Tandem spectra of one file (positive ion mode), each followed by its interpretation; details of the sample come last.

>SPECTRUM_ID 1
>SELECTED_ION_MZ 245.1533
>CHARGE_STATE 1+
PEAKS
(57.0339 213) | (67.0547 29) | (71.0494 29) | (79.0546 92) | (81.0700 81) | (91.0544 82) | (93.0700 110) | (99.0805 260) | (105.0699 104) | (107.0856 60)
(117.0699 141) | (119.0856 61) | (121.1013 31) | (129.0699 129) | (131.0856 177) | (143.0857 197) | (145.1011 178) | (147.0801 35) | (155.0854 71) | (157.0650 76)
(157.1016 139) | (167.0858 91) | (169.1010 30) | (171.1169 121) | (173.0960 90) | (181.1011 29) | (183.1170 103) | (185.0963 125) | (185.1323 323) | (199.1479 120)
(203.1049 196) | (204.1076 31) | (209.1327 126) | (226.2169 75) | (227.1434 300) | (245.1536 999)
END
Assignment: The ion is C16H21O2+. RT = 3.2 min.
Peak assignments: 57.0339 = C3H5O+ (C13H16O lost); 67.0547 = C5H7+ (C11H14O2 lost); 71.0494 = C4H7O+ (C12H14O lost); 79.0546 = C6H7+ (C10H14O2 lost); 81.0700 = C6H9+ (C10H12O2 lost); 91.0544 = C7H7+ (C9H14O2 lost); 93.0700 = C7H9+ (C9H12O2 lost); 99.0805 = C6H11O+ (C10H10O lost); 105.0699 = C8H9+ (C8H12O2 lost); 107.0856 = C8H11+ (C8H10O2 lost); 117.0699 = C9H9+ (C7H12O2 lost); 119.0856 = C9H11+ (C7H10O2 lost); 121.1013 = C9H13+ (C7H8O2 lost); 129.0699 = C10H9+ (C6H12O2 lost); 131.0856 = C10H11+ (C6H10O2 lost); 143.0857 = C11H11+ (C5H10O2 lost); 145.1011 = C11H13+ (C5H8O2 lost); 147.0801 = C10H11O+ (C6H10O lost); 155.0854 = C12H11+ (C4H10O2 lost); 157.0650 = C11H9O+ (C5H12O lost); 157.1016 = C12H13+ (C4H8O2 lost); 167.0858 = C13H11+ (C3H10O2 lost); 169.1010 = C13H13+ (C3H8O2 lost); 171.1169 = C13H15+ (C3H6O2 lost); 173.0960 = C12H13O+ (C4H8O lost); 181.1011 = C14H13+ (C2H8O2 lost); 183.1170 = C14H15+ (C2H6O2 lost); 185.0963 = C13H13O+ (C3H8O lost); 185.1323 = C14H17+ (C2H4O2 lost); 199.1479 = C15H19+ (CH2O2 lost); 209.1327 = C16H17+ (2 H2O lost); 227.1434 = C16H19O+ (H2O lost); 245.1536 = C16H21O2+ precursor

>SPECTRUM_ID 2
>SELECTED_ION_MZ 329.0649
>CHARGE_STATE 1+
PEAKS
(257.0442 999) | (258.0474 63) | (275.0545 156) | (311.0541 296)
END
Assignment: The ion is C17H13O7+. RT = 3.1 min.
Peak assignments: 257.0442 = C14H9O5+ (C3H4O2 lost); 275.0545 = C14H11O6+ (C3H2O lost); 311.0541 = C17H11O6+ (H2O lost)

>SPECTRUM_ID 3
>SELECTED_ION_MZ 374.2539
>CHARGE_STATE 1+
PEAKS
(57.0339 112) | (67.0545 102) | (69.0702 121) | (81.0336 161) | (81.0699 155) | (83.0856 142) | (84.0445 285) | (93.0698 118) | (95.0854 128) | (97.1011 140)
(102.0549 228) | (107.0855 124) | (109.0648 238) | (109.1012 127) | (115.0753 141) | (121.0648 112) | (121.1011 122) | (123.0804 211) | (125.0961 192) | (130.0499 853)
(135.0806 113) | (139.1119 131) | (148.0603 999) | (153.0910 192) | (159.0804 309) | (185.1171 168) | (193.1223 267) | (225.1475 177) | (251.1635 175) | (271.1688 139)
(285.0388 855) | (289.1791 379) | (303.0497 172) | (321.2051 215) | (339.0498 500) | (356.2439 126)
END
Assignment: Ion C19H36NO6+, likely [M+H]+ of C19H35NO6; structure open. RT = 3.1 min.
Possible structures for C19H35NO6 [M+H]+ (probability): 3-hydroxytetradecanoyl glutamic acid, CCCCCCCCCCCC(O)CC(=O)NC(CCC(=O)O)C(=O)O (in silico) (19%); 2-(5-butylnonan-5-yloxycarbonylamino)pentanedioic acid, CCCCC(CCCC)(CCCC)OC(=O)NC(CCC(=O)O)C(=O)O (4%); none of these (77%)
Peak assignments: 57.0339 = C3H5O+; 67.0545 = C5H7+; 69.0702 = C5H9+; 81.0336 = C5H5O+; 81.0699 = C6H9+; 83.0856 = C6H11+; 84.0445 = C4H6NO+; 93.0698 = C7H9+; 95.0854 = C7H11+; 97.1011 = C7H13+; 102.0549 = C4H8NO2+; 107.0855 = C8H11+; 109.0648 = C7H9O+; 109.1012 = C8H13+; 115.0753 = C6H11O2+; 121.0648 = C8H9O+; 121.1011 = C9H13+; 123.0804 = C8H11O+; 125.0961 = C8H13O+; 130.0499 = C5H8NO3+; 135.0806 = C9H11O+; 139.1119 = C9H15O+; 148.0603 = C5H10NO4+; 153.0910 = C9H13O2+; 159.0804 = C11H11O+; 185.1171 = C10H17O3+ (C9H19NO3 lost); 193.1223 = C12H17O2+ (C7H19NO4 lost); 225.1475 = C13H21O3+ (C6H15NO3 lost); 271.1688 = C18H23O2+ (CH13NO4 lost); 289.1791 = C18H25O3+ (CH11NO3 lost); 321.2051 = C19H29O4+ (2 H2O + NH3 lost); 356.2439 = C19H34NO5+ (H2O lost)

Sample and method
Source given for the study: environmental samples
MS platform: Q Exactive
Preparation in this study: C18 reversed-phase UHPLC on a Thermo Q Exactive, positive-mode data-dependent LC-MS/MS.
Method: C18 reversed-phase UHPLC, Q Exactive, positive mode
Study: EMP 500 Metabolomics
